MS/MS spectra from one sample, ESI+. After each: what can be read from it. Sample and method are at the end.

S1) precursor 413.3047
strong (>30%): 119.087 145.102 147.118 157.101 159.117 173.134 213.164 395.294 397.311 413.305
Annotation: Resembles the [M+H-2H2O]+ spectrum of Latimerol (CC(CCCC(CO)CO)C1CCC2C3C(O)CC4CC(O)CCC4(C)C3CC(O)C12C, m/z 417.3363); the precursor differs by -H4. That gives C27H41O3+. The formula is firmer than the structure. Observed at 158 s.

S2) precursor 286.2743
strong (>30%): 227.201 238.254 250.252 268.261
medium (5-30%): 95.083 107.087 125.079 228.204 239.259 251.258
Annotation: Ion formula C17H36NO2+; adduct and structure open. Estimated probability 0.95. Observed at 179 s.

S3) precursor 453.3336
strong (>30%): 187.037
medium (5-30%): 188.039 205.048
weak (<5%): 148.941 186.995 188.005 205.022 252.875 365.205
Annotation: Ion formula C28H46NaO3+; adduct and structure open. This ion alone may not settle the call. Estimated probability 0.94. Observed at 457 s.

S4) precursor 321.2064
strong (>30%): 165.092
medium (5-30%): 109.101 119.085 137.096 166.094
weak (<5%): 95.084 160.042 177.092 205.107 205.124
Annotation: C19H28O4, [M+H]+: 5'-Carboxy-alpha-chromanol or an isomer (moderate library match). Cc1c(C)c2c(c(C)c1O)CCC(C)(CCCC(C)C(=O)O)O2. (Benzopyrans). Observed at 143 s.

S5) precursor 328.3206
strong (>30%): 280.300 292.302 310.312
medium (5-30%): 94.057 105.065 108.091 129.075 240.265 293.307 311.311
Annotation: Ion formula C20H42NO2+; adduct and structure open. Estimated probability 0.99. Observed at 227 s.
Ranked candidates for C20H41NO2 [M+H]+: N,N-Dimethylsphingosine, CCCCCCCCCCCCCC=CC(O)C(CO)N(C)C (15%) | something else (85%)

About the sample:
Source: Mus musculus
MS platform: impact
Material: feces
Genotype: ApoE knockout
Title: ApoE-Knockout Mice Hypoxia Antibiotics
Tags: Fecal, Mouse, Hypoxia
